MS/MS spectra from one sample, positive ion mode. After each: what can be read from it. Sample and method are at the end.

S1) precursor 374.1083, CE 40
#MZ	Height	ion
57.035	2
70.066	1
71.013	2
73.029	5	C3H5O2+
78.035	2
80.050	1
85.029	8	C4H5O2+
95.013	4
96.045	2
101.024	2
103.040	1
106.029	16	C6H4NO+
113.024	5	C5H5O3+
124.039	83	C6H6NO2+
125.043	2
131.034	2
141.018	10	C6H5O4+
159.029	3
180.066	19	C9H10NO3+
198.076	100	C9H12NO4+
199.079	4
Assignment: Composition C15H20NO10+; not identified further. Class: Organooxygen compounds. Retention 299 s.

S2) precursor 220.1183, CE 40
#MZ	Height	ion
57.071	7	C4H9+
58.066	23
59.050	5	C3H7O+
60.045	2
67.055	4	C5H7+
69.071	5	C5H9+
70.029	4	C3H4NO+
72.045	13	C3H6NO+
72.081	2
73.029	3	C3H5O2+
74.024	7
85.065	11	C5H9O+
86.097	2	C5H12N+
90.055	100	C3H8NO2+
95.050	7	C6H7O+
98.024	16	C4H4NO2+
100.039	3	C4H6NO2+
101.096	2
103.076	10	C5H11O2+ from *C(O)C(C)(C)CO
113.060	2	C6H9O2+
116.035	16	C4H6NO3+ from *C(=O)NCCC(=O)O
117.070	2
124.076	20	C7H10NO+ loss of C2H8O4
128.107	3
137.060	2
142.086	8	C7H12NO2+ loss of C2H6O3
148.076	2
156.102	3	C8H14NO2+ loss of CH2O2 + H2O
160.097	3	C7H14NO3+ from *CNC(=O)C(O)C(C)(C)CO
161.060	3
166.087	2	C9H12NO2+ loss of 3 H2O
174.113	9	C8H16NO3+ loss of CH2O2
175.074	2
184.097	32	C9H14NO3+ loss of 2 H2O
202.108	45	C9H16NO4+ loss of H2O
220.118	95	C9H18NO5+ (precursor)
Assignment: Level 2: pantothenic acid | C9H17NO5 | [M+H]+ | CC(C)(CO)C(O)C(=O)NCCC(=O)O. Retention 311 s.

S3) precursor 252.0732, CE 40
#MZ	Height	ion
56.965	2
70.065	4
72.081	1
84.960	2
90.091	4
99.008	1
104.107	2
116.070	1
119.033	1
120.044	2
120.081	1
121.051	5	C5H5N4+
135.066	4	C6H7N4+
136.062	34	C5H6N5+
137.045	2
147.043	2
148.048	2
148.061	10
160.061	4
162.077	72	C7H8N5+ loss of C2H2O4
163.080	1
188.057	17	C8H6N5O+ loss of CH2O2 + H2O
192.052	31	C7H6N5O2+ loss of C2H4O2
193.098	2
206.067	9
220.097	2
230.211	1
234.038	2
234.061	9
237.908	2
252.072	100	C9H10N5O4+ (precursor)
Assignment: Composition C9H10N5O4+; not identified further. Class: Carboxylic acids and derivatives. Retention 298 s.

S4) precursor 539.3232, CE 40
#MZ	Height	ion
58.066	2
59.922	2
59.926	3
70.065	1
72.081	2
84.081	10	C5H10N+
91.055	4	C7H7+
98.097	4	C6H12N+
100.076	1
112.112	32	C7H14N+
113.071	1
119.049	11	C8H7O+
129.139	24	C7H17N2+
147.044	50	C9H7O2+
148.052	2
151.076	8	C9H11O2+
155.118	10	C8H15N2O+
160.051	1
163.075	9	C10H11O2+
176.047	2
191.070	68	C11H11O3+
204.102	7	C12H14NO2+
212.174	1
214.191	1
229.202	2
247.144	5	C14H19N2O2+
248.128	23	C14H18NO3+
248.157	1
275.176	2
300.949	1
301.157	1
319.201	9	C18H27N2O3+
360.228	5	C20H30N3O3+
375.235	4
393.287	2
539.323	100	C30H43N4O5+ (precursor)
Assignment: C30H43N4O5+; most likely C30H42N4O5 as [M+H]+. No structure assigned. Retention 304 s.
Chance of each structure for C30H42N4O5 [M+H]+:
COc1ccc(C=CC(=O)N2CCCCNCCCNC(c3ccc(O)cc3)CC(=O)NCCC2)cc1OC (in silico): 13%
other: 87%

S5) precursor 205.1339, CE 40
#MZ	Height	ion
58.066	24	C3H8N+
69.034	1
108.081	1
117.070	1
145.065	1
145.967	1
146.060	1	C9H8NO+ loss of C3H9N
159.080	1
163.977	1
177.957	2
190.997	1
191.972	2
205.134	100	C12H17N2O+ (precursor)
Assignment: C12H17N2O+; most likely C12H16N2O as [M+H]+. No structure assigned. Retention 306 s.
Chance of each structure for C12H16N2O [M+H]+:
N-Methylcytisine, CN1CC2CC(C1)c1cccc(=O)n1C2: 49%
other: 51%

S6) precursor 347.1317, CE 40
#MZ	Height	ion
69.034	1
70.066	1
84.045	1
85.029	1	C4H5O2+
86.096	1
97.028	1
125.060	1	C7H9O2+
130.065	1
136.061	1
153.055	3	C8H9O3+
154.063	1
167.068	2	C7H12NaO3+
185.043	2	C6H10NaO5+
185.079	14	C7H14NaO4+
186.083	1
201.022	1
203.053	5	C6H12NaO6+
285.131	3	C12H22NaO6+ loss of CH2O3
300.949	1
301.126	17	C12H22NaO7+ loss of CH2O2
302.130	1
347.130	100	C13H24NaO9+ (precursor)
Assignment: C13H24NaO9+; most likely C13H24O9 as [M+Na]+. No structure assigned. Retention 314 s.

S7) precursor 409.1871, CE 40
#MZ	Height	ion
70.066	6	C4H8N+
72.081	8	C4H10N+
81.070	1
91.054	1
98.976	1
117.070	1
118.065	9	C8H8N+
130.065	1
132.081	4	C9H10N+
142.066	1
143.073	1
144.081	10	C10H10N+
146.060	52	C9H8NO+
147.063	2
159.092	5	C10H11N2+
170.060	3
185.041	1
188.071	100	C11H10NO2+
189.074	4
205.097	54	C11H13N2O2+
206.100	2
221.129	1
235.144	1
247.059	1
300.974	2
373.248	6
374.231	1
391.259	9
Assignment: Composition C22H25N4O4+; not identified further. Class: Indoles and derivatives. Retention 314 s.

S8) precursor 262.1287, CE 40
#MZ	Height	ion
56.050	3
67.055	3
69.071	7	C5H9+
70.066	8	C4H8N+
72.081	4	C4H10N+
84.045	3
84.081	52	C5H10N+
84.960	6
85.029	3
86.097	3
87.044	8	C4H7O2+
91.055	2
98.097	26	C6H12N+
99.100	5
100.076	5	C5H10NO+
102.092	10	C5H12NO+
105.070	3
113.035	6
130.087	26	C6H12NO2+
144.102	10	C7H14NO2+
145.029	3
147.045	5	C9H7O2+
148.061	4	C5H10NO4+
152.048	3
174.900	4
177.056	7	C10H9O3+ loss of CH11NO3
182.056	3
216.123	100	C10H18NO4+ loss of CH2O2
216.161	7
216.846	5
216.886	2
217.129	5
230.081	3
244.093	10
246.149	2
262.130	25	C11H20NO6+ (precursor)
Assignment: C11H20NO6+; most likely C11H19NO6 as [M+H]+. No structure assigned. Retention 304 s.

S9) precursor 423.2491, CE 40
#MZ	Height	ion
57.034	6	C3H5O+
68.050	8	C4H6N+
69.071	9	C5H9+
70.066	76	C4H8N+
71.050	8	C4H7O+
72.081	21	C4H10N+
79.055	8	C6H7+
81.070	7	C6H9+
84.045	7	C4H6NO+
84.081	11	C5H10N+
86.097	9	C5H12N+
87.092	8	C4H11N2+
88.076	16	C4H10NO+
91.055	7	C7H7+
95.050	6	C6H7O+
107.049	6	C7H7O+
109.065	6	C7H9O+
129.102	10	C6H13N2O+
133.065	8	C9H9O+
136.076	8	C8H10NO+
143.086	6	C11H11+
152.071	5	C8H10NO2+
159.081	6	C11H11O+
164.071	6	C9H10NO2+
187.075	7	C12H11O2+
202.087	5	C12H12NO2+
204.103	8	C12H14NO2+
283.136	6
300.968	8
369.218	20	C22H29N2O3+ loss of 3 H2O
387.230	31	C22H31N2O4+ loss of 2 H2O
391.081	8
405.240	56	C22H33N2O5+ loss of H2O
406.240	6
409.091	7
423.251	100	C22H35N2O6+ (precursor)
Assignment: Best ion formula, uncertain: C22H35N2O6+. Retention 305 s.

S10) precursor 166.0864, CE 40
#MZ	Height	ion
58.943	1
84.960	7
91.941	1
93.070	1
103.055	6	C8H7+ loss of CH5NO2
104.948	6
104.964	1
106.964	5
107.049	2
120.081	100	C8H10N+ loss of CH2O2
120.943	1
121.084	3
131.049	3
149.046	1
149.060	1
152.969	1
166.087	6	C9H12NO2+ (precursor)
Assignment: Composition C9H12NO2+; not identified further. Class: Carboxylic acids and derivatives. Retention 295 s.

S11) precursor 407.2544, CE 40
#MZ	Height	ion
55.055	8	C4H7+
69.070	9	C5H9+
70.066	45	C4H8N+
71.050	7	C4H7O+
72.081	90	C4H10N+
81.070	11	C6H9+
84.045	8	C4H6NO+
85.040	10	C3H5N2O+
91.054	8	C7H7+
97.065	9	C6H9O+
115.050	26	C4H7N2O2+
118.086	20	C5H12NO2+
130.065	10	C9H8N+
132.081	36	C9H10N+
147.044	11	C9H7O2+
158.084	9
159.092	21	C10H11N2+
170.060	7	C11H8NO+
187.088	20
204.103	9	C12H14NO2+
216.909	8
216.934	26
218.119	9	C13H16NO2+
227.107	7
235.144	9	C13H19N2O2+
246.124	39
273.134	14
274.118	44
291.145	7
354.206	15
361.409	10
371.233	31	C22H31N2O3+ loss of 2 H2O
372.223	8
389.244	55	C22H33N2O4+ loss of H2O
390.243	7
407.254	100	C22H35N2O5+ (precursor)
Assignment: Best ion formula, uncertain: C22H35N2O5+. This ion alone may not settle the call. Retention 309 s.

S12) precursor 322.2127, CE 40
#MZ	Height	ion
58.066	2
70.066	4
72.082	15	C4H10N+
84.044	1
84.081	2
112.112	6	C7H14N+
117.034	10	C8H5O+
123.055	3
129.138	3
145.028	54	C9H5O2+
146.031	2
146.165	5	C7H20N3+
149.060	5	C9H9O2+
155.117	2
160.075	2
177.055	100	C10H9O3+
178.059	4
191.044	1
208.884	2
218.868	6
219.878	1
220.885	1
234.113	15	C13H16NO3+ loss of C4H12N2
235.116	1
248.129	7	C14H18NO3+ loss of C3H10N2
251.141	2
276.873	2
300.966	4
305.186	10	C17H25N2O3+ loss of NH3
308.900	4
322.213	97	C17H28N3O3+ (precursor)
Assignment: C17H28N3O3+; most likely C17H27N3O3 as [M+H]+. No structure assigned. Class: Phenols. Retention 290 s.
Chance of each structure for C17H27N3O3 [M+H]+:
COc1cc(C=CC(=O)NCCCCNCCCN)ccc1O: 30%
COc1cc(C=CC(=O)NCCCNCCCCN)ccc1O (in silico): 7%
other: 63%

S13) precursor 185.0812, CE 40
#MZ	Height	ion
86.097	1
95.013	3
95.050	1
110.037	16	C6H6O2+•
111.044	4	C6H7O2+ loss of C3H6O2
123.044	2	C7H7O2+ loss of C2H6O2
125.060	56	C7H9O2+ loss of C2H4O2
126.091	4
127.039	3	C6H7O3+ loss of C3H6O
138.031	1
139.039	14	C7H7O3+ loss of C2H6O
153.017	1
153.055	100	C8H9O3+ loss of CH4O
154.062	37	C8H10O3+•
155.034	2	C7H7O4+ loss of C2H6
155.070	2	C8H11O3+ loss of CH2O
170.058	6
185.082	53	C9H13O4+ (precursor)
Assignment: Level 2: 3,4,5-Trimethoxyphenol | C9H12O4 | [M+H]+ | c1c(O)cc(OC)c(OC)c1OC. Belongs to Phenols. Retention 307 s.

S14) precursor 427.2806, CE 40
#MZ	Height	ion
70.066	42	C4H8N+
72.081	91	C4H10N+
79.055	10	C6H7+
81.071	11	C6H9+
88.076	6	C4H10NO+
91.055	9	C7H7+
93.070	10	C7H9+
105.070	7	C8H9+
107.086	6	C8H11+
121.101	5	C9H13+
129.070	5	C10H9+
131.086	5	C10H11+
133.065	6	C9H9O+
145.102	6	C11H13+
147.080	9	C10H11O+
159.081	7	C11H11O+
163.076	5	C10H11O2+
175.076	6	C11H11O2+
204.102	10	C12H14NO2+
218.118	8	C13H16NO2+
221.129	8	C12H17N2O2+
235.144	7	C13H19N2O2+
267.138	5
293.187	8	C16H25N2O3+
311.198	7	C16H27N2O4+
333.219	9	C19H29N2O3+ loss of C3H10O3
338.211	7	C22H28NO2+ loss of H11NO4
351.229	9	C19H31N2O4+ loss of C3H8O2
355.238	17	C22H31N2O2+ loss of H8O4
356.221	9	C19H32O6+•
373.249	51	C22H33N2O3+ loss of 3 H2O
391.259	73	C22H35N2O4+ loss of 2 H2O
392.261	8
409.270	74	C22H37N2O5+ loss of H2O
410.272	9
427.279	100	C22H39N2O6+ (precursor)
Assignment: Best ion formula, uncertain: C22H39N2O6+. Retention 313 s.

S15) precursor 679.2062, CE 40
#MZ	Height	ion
70.981	1
122.092	1
141.051	1
169.808	1
175.070	1
185.043	2	C6H10NaO5+
201.038	6	C6H10NaO6+
214.864	10
214.890	6
259.079	2	C9H16NaO7+
283.079	1	C11H16NaO7+
300.976	3
305.085	2	C10H18NaO9+
319.098	3	C20H15O4+
329.082	2	C21H13O4+
336.173	1	C22H24O3+•
347.096	12	C12H20NaO10+
363.089	4	C12H20NaO11+
365.106	12	C12H22NaO11+
407.118	3	C14H24NaO12+
421.134	3
465.167	2
475.145	1
493.151	4
509.146	6
517.154	3	C20H30NaO14+
659.338	1
668.576	1
679.205	100	C26H40NaO19+ (precursor)
Assignment: C26H40NaO19+; most likely C26H40O19 as [M+Na]+. No structure assigned. Retention 296 s.

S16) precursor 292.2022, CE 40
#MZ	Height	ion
55.935	2
57.034	1
58.066	4
70.066	2
72.081	10	C4H10N+
81.071	1
84.045	3
84.081	7	C5H10N+
85.029	2
91.055	1
97.029	2
112.112	7	C7H14N+
117.055	3
119.049	13	C8H7O+
127.123	3
129.139	4
130.050	2
130.065	2
130.086	1
136.076	2
146.165	4	C7H20N3+
147.044	100	C9H7O2+
148.048	4
158.061	2
182.082	1
204.102	7	C12H14NO2+ loss of C4H12N2
218.118	12	C13H16NO2+ loss of C3H10N2
219.121	1
235.142	1
247.107	2
261.890	4
275.106	2
275.176	10	C16H23N2O2+ loss of NH3
277.921	2
278.924	2
292.202	88	C16H26N3O2+ (precursor)
Assignment: C16H26N3O2+; most likely C16H25N3O2 as [M+H]+. No structure assigned. Retention 294 s.
Chance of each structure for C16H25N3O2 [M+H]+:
NCCCCNCCCNC(=O)C=Cc1ccc(O)cc1 (in silico): 19%
p-Coumaroyl spermidine, NCCCNCCCCNC(=O)C=Cc1ccc(O)cc1: 13%
other: 68%

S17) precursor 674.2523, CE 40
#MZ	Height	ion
85.029	39	C4H5O2+
139.039	41	C7H7O3+
145.050	21	C6H9O4+
171.065	100	C8H11O4+
216.853	25
227.789	16
263.170	15
282.313	17
300.980	24
Assignment: C26H44NO19+; most likely C26H40O19 as [M+NH4]+. No structure assigned. Retention 296 s.

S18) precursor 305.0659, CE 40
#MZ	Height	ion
55.935	2
70.066	4
72.082	3
84.045	4
111.008	3
114.985	3
123.044	6	C7H7O2+
127.039	100	C6H7O3+
130.065	3
132.958	4
139.040	8	C7H7O3+
144.959	5
151.039	26	C8H7O3+
158.061	9
158.974	13
159.029	8	C6H7O5+
160.076	3
160.990	4
175.040	8	C10H7O3+
177.055	7	C10H9O3+
179.034	42	C9H7O4+
203.001	3
203.035	5	C11H7O4+
216.865	18
216.980	8
218.870	8
232.004	9
233.011	6
234.990	47
235.994	4
239.002	3
253.003	3
259.067	3
287.057	12	C15H11O6+ loss of H2O
300.962	5
305.067	47	C15H13O7+ (precursor)
Assignment: C15H13O7+; most likely C15H12O7 as [M+H]+. No structure assigned. Retention 293 s.
Chance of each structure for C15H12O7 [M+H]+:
O=C1c2c(O)cc(O)cc2OC(c2c(O)cccc2O)C1O: 7%
OC1=Cc2c(O)cc(O)cc2OC1(O)c1ccc(O)c(O)c1: 6%
Oc1cc(O)c2c(c1)OC1c3c(O)cc(O)cc3OC2C1O (in silico): 4%
O=C1c2c(O)cc(O)cc2OCC1c1c(O)cc(O)cc1O (in silico): 3%
other: 80%

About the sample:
Sample origin: Triticum aestivum
Instrument: Thermo Q Exactive HF-X Orbitrap
Extract: 80% methanol
Material: grain
Method: positive polarity, C18
Strain: Zhoumai 22
Run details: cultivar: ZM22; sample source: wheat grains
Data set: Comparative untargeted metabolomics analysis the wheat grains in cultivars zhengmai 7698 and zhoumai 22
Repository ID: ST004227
